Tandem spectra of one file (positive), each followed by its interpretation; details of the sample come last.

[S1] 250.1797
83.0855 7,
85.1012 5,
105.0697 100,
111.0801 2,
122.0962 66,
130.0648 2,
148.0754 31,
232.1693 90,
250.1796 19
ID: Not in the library, but it fragments like 3-hydroxypentanoyl phenethylamine (CCC(O)CC(=O)NCCc1ccccc1) offset by +28.0313 = +C2H4. That gives C15H23NO2 ([M+H]+). RT = 220 s.
Peak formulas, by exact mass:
250.1796 precursor
232.1693 C15H22NO+ (H2O lost)
148.0754 C9H10NO+ (C6H14O lost)
130.0648 C9H8N+ (C6H16O2 lost)
122.0962 C8H12N+ (C7H12O2 lost)
111.0801 C7H11O+ (C8H13NO lost)
105.0697 C8H9+ (C7H15NO2 lost)
83.0855 C6H11+ (C9H13NO2 lost)

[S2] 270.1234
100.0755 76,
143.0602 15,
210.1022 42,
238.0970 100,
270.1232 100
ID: Likely formula C15H15N3O2 ([M+H]+, ion C15H16N3O2+). (p = 0.76). RT = 222 s.
Peak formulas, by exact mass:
270.1232 precursor
238.0970 C14H12N3O+ (CH4O lost)
210.1022 C13H12N3+ (C2H4O2 lost)
143.0602 C9H7N2+ (C6H9NO2 lost)
100.0755 C5H10NO+ (C10H6N2O lost)

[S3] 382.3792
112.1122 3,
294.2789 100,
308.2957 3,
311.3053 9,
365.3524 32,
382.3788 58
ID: Likely formula C23H47N3O ([M+H]+, ion C23H48N3O+). Likely class: Carboximidic acids and derivatives. (p = 0.99). RT = 242 s.
Peak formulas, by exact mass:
382.3788 precursor
365.3524 C23H45N2O+ (NH3 lost)
311.3053 C19H39N2O+ (C4H9N lost)
294.2789 C19H36NO+ (C4H12N2 lost)

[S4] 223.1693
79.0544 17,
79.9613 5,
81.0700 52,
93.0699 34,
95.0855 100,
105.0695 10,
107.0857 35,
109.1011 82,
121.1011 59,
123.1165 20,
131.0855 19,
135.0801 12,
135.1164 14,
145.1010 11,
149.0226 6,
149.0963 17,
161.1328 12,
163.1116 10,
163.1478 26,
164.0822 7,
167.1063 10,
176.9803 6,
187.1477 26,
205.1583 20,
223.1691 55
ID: Composition C14H23O2+; not identified further. (p = 1.00). RT = 243 s.
Peak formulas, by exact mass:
223.1691 precursor
205.1583 C14H21O+ (H2O lost)
187.1477 C14H19+ (2 H2O lost)
167.1063 C10H15O2+ (C4H8 lost)
163.1478 C12H19+ (C2H4O2 lost)
163.1116 C11H15O+ (C3H8O lost)
161.1328 C12H17+ (C2H6O2 lost)
149.0963 C10H13O+ (C4H10O lost)
145.1010 C11H13+ (C3H10O2 lost)
135.1164 C10H15+ (C4H8O2 lost)
135.0801 C9H11O+ (C5H12O lost)
123.1165 C9H15+ (C5H8O2 lost)
121.1011 C9H13+ (C5H10O2 lost)
109.1011 C8H13+ (C6H10O2 lost)
107.0857 C8H11+ (C6H12O2 lost)
105.0695 C8H9+ (C6H14O2 lost)
95.0855 C7H11+ (C7H12O2 lost)
93.0699 C7H9+ (C7H14O2 lost)
81.0700 C6H9+ (C8H14O2 lost)
79.0544 C6H7+ (C8H16O2 lost)

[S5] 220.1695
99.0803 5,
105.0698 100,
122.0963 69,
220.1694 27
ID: Likely formula C14H21NO ([M+H]+, ion C14H22NO+). (p = 1.00). RT = 248 s.
Ranked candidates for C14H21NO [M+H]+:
3-methyl-N-(2-phenylethyl)pentanamide, CCC(C)CC(=O)NCCc1ccccc1 13%
Phenylethylamide 219.2, CCCCCC(=O)NCCc1ccccc1 9%
not listed 78%
Peak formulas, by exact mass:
220.1694 precursor
122.0963 C8H12N+ (C6H10O lost)
105.0698 C8H9+ (C6H13NO lost)
99.0803 C6H11O+ (C8H11N lost)

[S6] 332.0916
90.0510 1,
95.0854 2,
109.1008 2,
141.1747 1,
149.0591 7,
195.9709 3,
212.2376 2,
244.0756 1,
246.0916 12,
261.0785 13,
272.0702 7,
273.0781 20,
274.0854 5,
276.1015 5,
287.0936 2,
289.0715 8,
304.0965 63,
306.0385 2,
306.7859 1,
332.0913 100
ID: Composition C20H14NO4+; not identified further. (p = 1.00). RT = 248 s.
Ranked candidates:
Sanguinarine, C[n+]1cc2c3c(ccc2c2ccc4cc5c(cc4c21)OCO5)OCO3 as [M]+ 12%
COc1cccc2c1oc(=O)c1nc3c(cc12)COc1ccccc1-3 as [M+H]+ 5%
Cc1c2ccc3c(c2c[n+]2ccc4cc5c(cc4c12)OCO5)OCO3 as [M]+ 5%
COc1ccc(-c2oc3c(c2CC(=O)O)c(=O)[nH]c2ccccc23)cc1 as [M+H-H2O]+ 4%
COc1ccc2c(c1)-c1nc3c(=O)oc4ccccc4c3cc1CO2 as [M+H]+ 4%
not listed 70%
Peak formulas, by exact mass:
332.0913 precursor
304.0965 C19H14NO3+ (CO lost)
276.1015 C18H14NO2+ (C2O2 lost)
274.0854 C18H12NO2+ (C2H2O2 lost)
273.0781 C18H11NO2+•
272.0702 C18H10NO2+ (C2H4O2 lost)
261.0785 C17H11NO2+•
246.0916 C17H12NO+ (C3H2O3 lost)

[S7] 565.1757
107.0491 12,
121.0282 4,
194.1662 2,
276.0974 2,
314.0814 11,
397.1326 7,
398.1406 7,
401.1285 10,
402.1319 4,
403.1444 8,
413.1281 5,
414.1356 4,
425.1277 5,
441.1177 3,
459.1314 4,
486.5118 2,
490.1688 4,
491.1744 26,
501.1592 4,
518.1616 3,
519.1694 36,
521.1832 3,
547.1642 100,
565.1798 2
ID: Likely formula C36H24N2O5 ([M+H]+, ion C36H25N2O5+). Likely class: Indoles and derivatives. (p = 0.92). RT = 253 s.
Ranked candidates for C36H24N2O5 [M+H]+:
O=C1C(=Cc2ccc(O)cc2)c2[nH]c3ccccc3c2C1=C1C(=O)C(O)(Cc2ccc(O)cc2)c2[nH]c3ccccc3c21 24%
O=C1C(=Cc2ccc(O)cc2)c2[nH]c3ccccc3c2C1=C1C(=O)C(O)(C(O)c2ccccc2)c2[nH]c3ccccc3c21 (in silico) 6%
not listed 70%
Peak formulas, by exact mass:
565.1798 precursor
547.1642 C36H23N2O4+ (H2O lost)
519.1694 C35H23N2O3+ (CH2O2 lost)
491.1744 C34H23N2O2+ (C2H2O3 lost)
425.1277 C29H17N2O2+ (C7H8O3 lost)
413.1281 C28H17N2O2+ (C8H8O3 lost)
403.1444 C27H19N2O2+ (C9H6O3 lost)
401.1285 C27H17N2O2+ (C9H8O3 lost)
397.1326 C28H17N2O+ (C8H8O4 lost)
314.0814 C20H12NO3+
121.0282 C7H5O2+
107.0491 C7H7O+

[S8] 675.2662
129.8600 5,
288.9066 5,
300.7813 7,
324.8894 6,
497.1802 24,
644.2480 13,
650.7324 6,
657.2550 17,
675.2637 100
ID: Unassigned. RT = 254 s

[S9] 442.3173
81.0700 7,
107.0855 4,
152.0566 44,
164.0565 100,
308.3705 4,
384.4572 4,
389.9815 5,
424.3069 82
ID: Likely formula C25H39N5O2 ([M+H]+, ion C25H40N5O2+). (p = 0.86). RT = 259 s.
Peak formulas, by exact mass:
424.3069 C25H38N5O+ (H2O lost)
164.0565 C6H6N5O+
152.0566 C5H6N5O+
107.0855 C8H11+
81.0700 C6H9+

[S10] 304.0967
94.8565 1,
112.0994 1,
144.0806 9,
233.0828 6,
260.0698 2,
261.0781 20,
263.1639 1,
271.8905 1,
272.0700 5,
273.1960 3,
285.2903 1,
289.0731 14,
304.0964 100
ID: Composition C19H14NO3+; not identified further. (p = 1.00). RT = 261 s.
Peak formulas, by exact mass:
304.0964 precursor
289.0731 C18H11NO3+•
272.0700 C18H10NO2+ (CH4O lost)
261.0781 C17H11NO2+•
260.0698 C17H10NO2+ (C2H4O lost)
233.0828 C16H11NO+•

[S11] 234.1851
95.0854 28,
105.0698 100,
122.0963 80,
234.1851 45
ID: Likely formula C15H23NO ([M+H]+, ion C15H24NO+). Likely class: Fatty Acyls. (p = 0.99). RT = 263 s.
Peak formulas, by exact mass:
234.1851 precursor
122.0963 C8H12N+ (C7H12O lost)
105.0698 C8H9+ (C7H15NO lost)
95.0854 C7H11+ (C8H13NO lost)

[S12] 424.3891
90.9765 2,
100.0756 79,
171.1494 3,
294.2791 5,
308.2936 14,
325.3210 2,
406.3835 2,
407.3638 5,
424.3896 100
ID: Likely formula C25H49N3O2 ([M+H]+, ion C25H50N3O2+). (p = 0.91). RT = 273 s.
Ranked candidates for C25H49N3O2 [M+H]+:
CCCCCCC=CCCCCCCCC(=O)NCCCCNCCCNC(C)=O (in silico) 15%
not listed 85%
Peak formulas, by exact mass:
424.3896 precursor
407.3638 C25H47N2O2+ (NH3 lost)
308.2936 C20H38NO+ (C5H12N2O lost)
294.2791 C19H36NO+ (C6H14N2O lost)
171.1494 C9H19N2O+
100.0756 C5H10NO+

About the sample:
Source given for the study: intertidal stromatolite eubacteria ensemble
MS platform: Q Exactive
Preparation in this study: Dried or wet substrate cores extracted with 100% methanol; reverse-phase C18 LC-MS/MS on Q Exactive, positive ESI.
Core depth: middle
Material: stromatolite substrate core
Setting: Lower of pool
Extract: methanol (100%)
Method: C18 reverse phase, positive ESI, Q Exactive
Time: day 2
Title: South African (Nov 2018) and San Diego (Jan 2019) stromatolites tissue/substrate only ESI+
